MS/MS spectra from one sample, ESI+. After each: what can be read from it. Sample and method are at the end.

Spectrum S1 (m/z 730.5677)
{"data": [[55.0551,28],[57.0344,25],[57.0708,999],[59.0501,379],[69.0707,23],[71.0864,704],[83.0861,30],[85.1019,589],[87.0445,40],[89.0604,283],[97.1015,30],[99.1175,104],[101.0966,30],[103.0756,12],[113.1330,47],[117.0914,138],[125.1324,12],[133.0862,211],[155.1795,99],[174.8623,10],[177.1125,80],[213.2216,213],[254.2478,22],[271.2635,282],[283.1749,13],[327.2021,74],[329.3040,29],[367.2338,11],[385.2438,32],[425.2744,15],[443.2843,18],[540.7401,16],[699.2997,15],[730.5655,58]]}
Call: Assigned ions: 271.2635 C17H35O2+, 89.0604 C4H9O2+, 85.1019 C6H13+, 71.0864 C5H11+, 59.0501 C3H7O+, 57.0708 C4H9+. Ion C37H80NO12+, likely [M+NH4]+ of C37H76O12; structure open. CE 27.5.
Candidates for C37H76O12 [M+NH4]+, with the chance of each: 0.12 CCCCCCCCCCCCOCC(C)OCC(C)OCC(C)OCCOCCOCCOCCOCCOCCOCCOCCO (in silico); 0.06 CCCCCCCCCCCCCCCOCCOCCOCCOCCOCCOCCOCCOCCOCCOCCOCCO; 0.82 not listed

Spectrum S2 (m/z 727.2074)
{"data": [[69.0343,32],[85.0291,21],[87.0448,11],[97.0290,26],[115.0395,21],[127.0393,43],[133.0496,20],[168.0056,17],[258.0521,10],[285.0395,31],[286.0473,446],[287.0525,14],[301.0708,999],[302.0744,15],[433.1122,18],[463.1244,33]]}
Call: Main product ions: 301.0708 C16H13O6+, 127.0393 C6H7O3+. Ion C32H39O19+, likely [M+H]+ of C32H38O19; structure open. CE 27.5.

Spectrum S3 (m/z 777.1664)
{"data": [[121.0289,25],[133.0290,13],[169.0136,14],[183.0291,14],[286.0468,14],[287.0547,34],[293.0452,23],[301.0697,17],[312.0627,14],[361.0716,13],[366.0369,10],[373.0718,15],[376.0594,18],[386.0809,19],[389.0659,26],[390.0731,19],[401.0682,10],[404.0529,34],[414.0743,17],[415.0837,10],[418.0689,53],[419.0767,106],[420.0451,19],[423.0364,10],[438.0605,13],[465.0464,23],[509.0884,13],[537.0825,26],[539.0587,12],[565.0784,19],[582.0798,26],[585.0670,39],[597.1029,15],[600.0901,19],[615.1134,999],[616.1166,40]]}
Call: Fragment formulas: 615.1134 C32H23O13+, 419.0767 C23H15O8+. Ion C38H33O18+, likely [M+H]+ of C38H32O18; structure open. CE 27.5.

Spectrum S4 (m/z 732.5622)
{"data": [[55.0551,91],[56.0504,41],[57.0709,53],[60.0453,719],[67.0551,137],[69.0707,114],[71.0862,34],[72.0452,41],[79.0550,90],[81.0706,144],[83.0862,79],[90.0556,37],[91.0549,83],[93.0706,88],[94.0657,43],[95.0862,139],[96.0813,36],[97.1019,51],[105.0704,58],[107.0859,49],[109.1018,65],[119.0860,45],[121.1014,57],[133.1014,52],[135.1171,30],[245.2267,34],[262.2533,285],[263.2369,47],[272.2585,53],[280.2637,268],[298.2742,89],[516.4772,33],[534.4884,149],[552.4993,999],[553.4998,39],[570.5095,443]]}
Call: Assigned ions: 570.5095 C34H68NO5+, 552.4993 C34H66NO4+, 60.0453 C2H6NO+. Ion C40H78NO10+, likely [M+H]+ of C40H77NO10; structure open. Class: Sphingolipids. CE 27.5.

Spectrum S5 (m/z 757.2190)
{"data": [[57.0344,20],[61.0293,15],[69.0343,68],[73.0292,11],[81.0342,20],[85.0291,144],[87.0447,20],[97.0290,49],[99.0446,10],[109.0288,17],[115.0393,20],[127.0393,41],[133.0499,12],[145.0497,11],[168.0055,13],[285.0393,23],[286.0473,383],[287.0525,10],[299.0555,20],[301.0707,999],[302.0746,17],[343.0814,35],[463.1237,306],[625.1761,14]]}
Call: Fragment formulas: 463.1237 C22H23O11+, 301.0707 C16H13O6+, 85.0291 C4H5O2+. Neutral formula C33H40O20 ([M+H]+); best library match Complanatoside b, SMILES COc1cc(O)c2c(=O)c(OC3OC(CO)C(O)C(O)C3OC3OCC(O)(CO)C3O)c(-c3ccc(OC4OC(CO)C(O)C(O)C4O)cc3)oc2c1. Stereochemistry is not determined. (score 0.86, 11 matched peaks). CE 27.5.

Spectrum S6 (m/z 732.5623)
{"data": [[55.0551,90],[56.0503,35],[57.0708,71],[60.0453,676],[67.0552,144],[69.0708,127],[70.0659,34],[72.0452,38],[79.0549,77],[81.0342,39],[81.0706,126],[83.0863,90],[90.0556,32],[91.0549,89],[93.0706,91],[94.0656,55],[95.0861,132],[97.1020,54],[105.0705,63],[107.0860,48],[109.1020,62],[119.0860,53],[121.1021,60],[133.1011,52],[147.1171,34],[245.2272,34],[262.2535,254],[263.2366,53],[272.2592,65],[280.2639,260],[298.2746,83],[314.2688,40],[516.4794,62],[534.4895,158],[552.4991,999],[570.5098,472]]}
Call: Assigned ions: 570.5098 C34H68NO5+, 552.4991 C34H66NO4+, 60.0453 C2H6NO+. Ion C40H78NO10+, likely [M+H]+ of C40H77NO10; structure open. Class: Sphingolipids. CE 27.5.

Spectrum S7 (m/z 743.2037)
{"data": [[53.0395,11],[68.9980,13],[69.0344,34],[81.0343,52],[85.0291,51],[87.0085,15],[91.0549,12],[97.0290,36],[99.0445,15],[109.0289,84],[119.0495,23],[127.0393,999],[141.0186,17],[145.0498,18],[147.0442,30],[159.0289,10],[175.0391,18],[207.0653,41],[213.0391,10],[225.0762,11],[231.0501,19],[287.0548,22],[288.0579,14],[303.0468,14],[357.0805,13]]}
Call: Ion formula probably C32H39O20+. CE 27.5.

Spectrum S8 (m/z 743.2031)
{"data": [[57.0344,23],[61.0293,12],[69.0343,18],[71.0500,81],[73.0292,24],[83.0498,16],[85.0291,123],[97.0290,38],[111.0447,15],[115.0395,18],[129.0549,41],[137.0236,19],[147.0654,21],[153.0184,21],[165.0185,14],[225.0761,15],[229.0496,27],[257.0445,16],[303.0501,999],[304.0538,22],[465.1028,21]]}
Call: Fragment formulas: 303.0501 C15H11O7+, 129.0549 C6H9O3+, 85.0291 C4H5O2+, 71.0500 C4H7O+. Ion formula C32H39O20+; adduct and structure open. CE 27.5.

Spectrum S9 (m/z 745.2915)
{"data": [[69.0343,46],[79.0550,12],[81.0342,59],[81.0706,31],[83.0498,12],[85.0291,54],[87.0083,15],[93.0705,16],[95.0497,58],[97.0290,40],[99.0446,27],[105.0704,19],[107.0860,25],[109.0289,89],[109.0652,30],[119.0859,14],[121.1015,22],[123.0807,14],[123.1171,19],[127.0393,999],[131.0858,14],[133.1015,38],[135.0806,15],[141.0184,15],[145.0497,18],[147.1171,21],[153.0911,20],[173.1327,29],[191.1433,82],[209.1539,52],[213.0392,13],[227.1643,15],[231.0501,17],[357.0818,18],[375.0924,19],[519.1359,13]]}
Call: Main product ions: 191.1433 C13H19O+, 127.0393 C6H7O3+, 109.0289 C6H5O2+, 95.0497 C6H7O+, 85.0291 C4H5O2+, 81.0342 C5H5O+. Ion formula C34H49O18+; adduct and structure open. CE 27.5.

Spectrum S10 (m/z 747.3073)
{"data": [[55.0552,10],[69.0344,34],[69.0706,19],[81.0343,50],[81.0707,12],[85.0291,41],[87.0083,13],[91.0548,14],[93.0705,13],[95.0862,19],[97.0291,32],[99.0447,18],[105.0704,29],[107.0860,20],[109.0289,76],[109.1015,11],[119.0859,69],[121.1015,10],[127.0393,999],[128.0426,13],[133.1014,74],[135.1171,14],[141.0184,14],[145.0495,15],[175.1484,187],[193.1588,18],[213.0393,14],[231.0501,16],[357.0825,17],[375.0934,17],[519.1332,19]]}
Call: Fragments: 175.1484 C13H19+, 127.0393 C6H7O3+, 109.0289 C6H5O2+. Ion formula probably C34H51O18+. CE 27.5.

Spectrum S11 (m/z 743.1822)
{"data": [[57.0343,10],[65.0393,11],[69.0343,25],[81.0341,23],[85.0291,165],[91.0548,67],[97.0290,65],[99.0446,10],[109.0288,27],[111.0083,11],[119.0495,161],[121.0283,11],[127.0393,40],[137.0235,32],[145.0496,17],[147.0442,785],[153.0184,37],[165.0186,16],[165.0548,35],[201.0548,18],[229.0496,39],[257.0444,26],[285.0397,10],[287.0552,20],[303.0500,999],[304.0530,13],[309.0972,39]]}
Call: Peaks explained: 303.0500 C15H11O7+, 147.0442 C9H7O2+, 119.0495 C8H7O+, 97.0290 C5H5O2+, 91.0548 C7H7+, 85.0291 C4H5O2+. Ion formula C35H35O18+; adduct and structure open. CE 27.5.

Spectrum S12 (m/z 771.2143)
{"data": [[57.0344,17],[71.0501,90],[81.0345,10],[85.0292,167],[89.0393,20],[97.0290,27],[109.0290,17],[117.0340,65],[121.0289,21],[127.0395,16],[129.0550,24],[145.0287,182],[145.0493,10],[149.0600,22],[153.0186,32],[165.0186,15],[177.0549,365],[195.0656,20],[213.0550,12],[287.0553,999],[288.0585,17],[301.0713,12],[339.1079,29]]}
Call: Peaks explained: 287.0553 C15H11O6+, 177.0549 C10H9O3+. Ion formula C37H39O18+; adduct and structure open. CE 27.5.

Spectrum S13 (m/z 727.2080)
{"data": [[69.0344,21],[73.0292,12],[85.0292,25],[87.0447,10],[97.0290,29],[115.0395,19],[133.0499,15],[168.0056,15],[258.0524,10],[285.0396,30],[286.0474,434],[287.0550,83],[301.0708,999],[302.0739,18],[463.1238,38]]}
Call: Assigned ions: 301.0708 C16H13O6+, 287.0550 C15H11O6+. Ion C32H39O19+, likely [M+H]+ of C32H38O19; structure open. CE 27.5.

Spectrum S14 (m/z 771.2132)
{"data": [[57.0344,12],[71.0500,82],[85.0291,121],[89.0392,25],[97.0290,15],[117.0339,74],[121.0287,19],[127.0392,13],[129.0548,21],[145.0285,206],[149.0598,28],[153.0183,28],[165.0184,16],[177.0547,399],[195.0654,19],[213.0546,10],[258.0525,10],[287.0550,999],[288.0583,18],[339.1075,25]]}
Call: Fragment formulas: 287.0550 C15H11O6+, 177.0547 C10H9O3+. Ion formula C37H39O18+; adduct and structure open. CE 27.5.

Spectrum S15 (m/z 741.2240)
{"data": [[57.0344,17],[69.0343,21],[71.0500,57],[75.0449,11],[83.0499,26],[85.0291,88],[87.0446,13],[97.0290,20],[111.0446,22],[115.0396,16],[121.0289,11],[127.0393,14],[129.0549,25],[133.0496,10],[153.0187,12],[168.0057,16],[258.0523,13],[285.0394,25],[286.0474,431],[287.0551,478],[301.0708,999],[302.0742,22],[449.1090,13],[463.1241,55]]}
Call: Fragment formulas: 301.0708 C16H13O6+, 287.0551 C15H11O6+, 85.0291 C4H5O2+, 71.0500 C4H7O+. Ion C33H41O19+, likely [M+H]+ of C33H40O19; structure open. Class: Flavonoids. CE 27.5.

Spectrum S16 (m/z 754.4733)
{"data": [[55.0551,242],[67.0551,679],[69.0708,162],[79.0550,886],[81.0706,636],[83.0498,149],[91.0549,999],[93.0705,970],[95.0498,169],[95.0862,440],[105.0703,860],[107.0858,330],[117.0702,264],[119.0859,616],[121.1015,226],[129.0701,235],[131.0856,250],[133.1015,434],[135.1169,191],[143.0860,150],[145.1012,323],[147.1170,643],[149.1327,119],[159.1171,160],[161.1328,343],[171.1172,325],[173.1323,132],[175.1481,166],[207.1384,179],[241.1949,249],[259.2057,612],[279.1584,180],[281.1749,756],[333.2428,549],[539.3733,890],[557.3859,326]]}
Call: Main product ions: 281.1749 C16H25O4+, 105.0703 C8H9+, 93.0705 C7H9+, 91.0549 C7H7+, 79.0550 C6H7+, 67.0551 C5H7+. Level 4: C40H64O12 | [M+NH4]+. CE 27.5.

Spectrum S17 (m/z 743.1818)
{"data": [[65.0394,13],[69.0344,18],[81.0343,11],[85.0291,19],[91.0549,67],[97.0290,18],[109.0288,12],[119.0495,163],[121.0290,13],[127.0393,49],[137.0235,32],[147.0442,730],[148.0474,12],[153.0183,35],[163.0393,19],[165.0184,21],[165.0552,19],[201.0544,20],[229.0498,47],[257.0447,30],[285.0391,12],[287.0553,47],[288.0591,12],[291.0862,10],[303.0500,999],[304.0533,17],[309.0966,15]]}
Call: Assigned ions: 303.0500 C15H11O7+, 147.0442 C9H7O2+, 119.0495 C8H7O+. Ion formula C35H35O18+; adduct and structure open. Class: Flavonoids. CE 27.5.

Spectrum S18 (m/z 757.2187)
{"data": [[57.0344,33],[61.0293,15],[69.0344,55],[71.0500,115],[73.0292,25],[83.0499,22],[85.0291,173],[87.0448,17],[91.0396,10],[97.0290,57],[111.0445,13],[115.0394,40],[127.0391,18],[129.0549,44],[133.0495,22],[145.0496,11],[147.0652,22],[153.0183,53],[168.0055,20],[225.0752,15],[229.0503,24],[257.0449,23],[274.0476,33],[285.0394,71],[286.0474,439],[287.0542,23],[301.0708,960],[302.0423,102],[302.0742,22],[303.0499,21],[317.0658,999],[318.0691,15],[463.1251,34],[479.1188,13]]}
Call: Assigned ions: 317.0658 C16H13O7+, 301.0708 C16H13O6+, 85.0291 C4H5O2+. Ion formula C33H41O20+; adduct and structure open. CE 27.5.
